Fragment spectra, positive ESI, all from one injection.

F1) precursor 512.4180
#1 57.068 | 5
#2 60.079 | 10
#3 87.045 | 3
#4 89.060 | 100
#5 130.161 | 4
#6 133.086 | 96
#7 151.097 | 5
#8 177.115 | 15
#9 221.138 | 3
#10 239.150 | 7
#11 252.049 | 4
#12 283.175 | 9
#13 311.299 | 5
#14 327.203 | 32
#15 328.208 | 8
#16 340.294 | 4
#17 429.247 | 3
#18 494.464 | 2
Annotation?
Likely formula C26H54O8 ([M+NH4]+, ion C26H58NO8+). Likely class: Organooxygen compounds. Elutes at 1037 s.
Candidates for C26H54O8 [M+NH4]+, with the chance of each: Dodecylheptaglycol, CCCCCCCCCCCCOCCOCCOCCOCCOCCOCCOCCO 0.30 | CCCCCCCCCCC(C)OCCOCCOCCOCCOCCOCCOCCO (in silico) 0.05 | other 0.65
Peak assignments: 327.203 C14H31O8+ loss of C12H27N | 283.175 C12H27O7+ | 239.150 C10H23O6+ | 177.115 C11H15NO+• | 151.097 C6H15O4+ | 133.086 C6H13O3+ | 89.060 C4H9O2+

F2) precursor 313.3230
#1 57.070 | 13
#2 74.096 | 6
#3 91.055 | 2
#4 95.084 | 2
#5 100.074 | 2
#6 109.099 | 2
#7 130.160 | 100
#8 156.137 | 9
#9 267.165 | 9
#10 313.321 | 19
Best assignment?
Likely formula C19H40N2O ([M+H]+, ion C19H41N2O+). Likely class: Organic carbonic acids and derivatives. Elutes at 1065 s.
Candidates for C19H40N2O [M+H]+, with the chance of each: 1,1-dibutyl-3-decylurea, CCCCCCCCCCNC(=O)N(CCCC)CCCC 0.28 | other 0.72
Peak assignments: 313.321 C19H41N2O+ precursor | 130.160 C8H20N+ loss of C11H21NO | 74.096 C4H12N+ | 57.070 C4H9+

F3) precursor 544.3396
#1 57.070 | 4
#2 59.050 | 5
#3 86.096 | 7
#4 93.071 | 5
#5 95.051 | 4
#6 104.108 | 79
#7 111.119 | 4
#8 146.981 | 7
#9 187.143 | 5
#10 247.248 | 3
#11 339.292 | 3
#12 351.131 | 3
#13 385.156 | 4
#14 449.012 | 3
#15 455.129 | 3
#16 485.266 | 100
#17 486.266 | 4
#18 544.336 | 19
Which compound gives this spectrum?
[M+Na]+ of LPC 18:1, C26H52NO7P. Another ion of the same compound would help confirm this. Elutes at 1067 s.
Peak assignments: 544.336 C26H52NNaO7P+ precursor | 485.266 C23H43NaO7P+ loss of C3H9N | 104.108 C5H14NO+ | 86.096 C5H12N+ | 59.050 C3H7O+

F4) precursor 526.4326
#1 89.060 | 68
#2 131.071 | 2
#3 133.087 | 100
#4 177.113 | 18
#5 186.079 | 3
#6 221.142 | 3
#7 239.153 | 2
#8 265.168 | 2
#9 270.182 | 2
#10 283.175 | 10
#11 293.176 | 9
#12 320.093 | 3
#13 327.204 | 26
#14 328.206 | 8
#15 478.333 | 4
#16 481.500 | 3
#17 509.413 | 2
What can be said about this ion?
Likely formula C27H56O8 ([M+NH4]+, ion C27H60NO8+). Likely class: Organooxygen compounds. Elutes at 1060 s.
Candidates for C27H56O8 [M+NH4]+, with the chance of each: CCCCCCCCCCCCCOCCOCCOCCOCCOCCOCCOCCO 0.19 | CCCCCCCCCCCC(C)OCCOCCOCCOCCOCCOCCOCCO (in silico) 0.10 | other 0.71
Peak assignments: 283.175 C12H27O7+

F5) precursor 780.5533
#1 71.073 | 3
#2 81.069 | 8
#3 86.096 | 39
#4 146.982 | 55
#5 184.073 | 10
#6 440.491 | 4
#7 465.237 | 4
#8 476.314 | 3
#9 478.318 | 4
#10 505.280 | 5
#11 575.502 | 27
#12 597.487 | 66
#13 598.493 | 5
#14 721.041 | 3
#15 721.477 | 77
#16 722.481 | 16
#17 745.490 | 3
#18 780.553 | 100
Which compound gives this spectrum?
Likely formula C42H80NO8P ([M+Na]+, ion C42H80NNaO8P+). Likely class: Glycerophospholipids. Elutes at 1055 s.
Peak assignments: 780.553 C42H80NNaO8P+ precursor | 721.477 C39H71NaO8P+ loss of C3H9N | 465.237 C23H39NaO6P+ | 146.982 C2H5NaO4P+ | 86.096 C5H12N+ | 81.069 C6H9+

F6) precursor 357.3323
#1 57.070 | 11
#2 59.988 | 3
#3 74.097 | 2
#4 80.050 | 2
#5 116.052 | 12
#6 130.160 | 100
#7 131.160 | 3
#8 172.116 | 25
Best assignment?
Likely formula C21H44N2S ([M+H]+, ion C21H45N2S+). Likely class: Thioureas. Elutes at 1048 s.
Candidates for C21H44N2S [M+H]+, with the chance of each: CCCCCCCCCCCCNC(=S)N(CCCC)CCCC (in silico) 0.22 | other 0.78
Peak assignments: 172.116 C9H18NS+ loss of C12H27N | 130.160 C8H20N+ | 116.052 C5H10NS+ | 57.070 C4H9+

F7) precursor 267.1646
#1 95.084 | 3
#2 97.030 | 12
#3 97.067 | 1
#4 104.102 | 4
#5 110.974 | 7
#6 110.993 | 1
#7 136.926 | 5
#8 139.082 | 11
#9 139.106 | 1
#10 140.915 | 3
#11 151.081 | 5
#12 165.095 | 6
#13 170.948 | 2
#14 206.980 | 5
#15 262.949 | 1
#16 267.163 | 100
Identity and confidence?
Unknown. Elutes at 1062 s.

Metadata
Sample origin: Mus musculus
Acquired on: 6545 Q-TOF LC/MS
Sample: latitude and longitude as deposited: 40.00 N, 83.02 W; extract: chloroform-methanol-water (1:3:1); material: bronchoalveolar lavage fluid; treatment: ARDS, sham treatment; health: ARDS
Dataset: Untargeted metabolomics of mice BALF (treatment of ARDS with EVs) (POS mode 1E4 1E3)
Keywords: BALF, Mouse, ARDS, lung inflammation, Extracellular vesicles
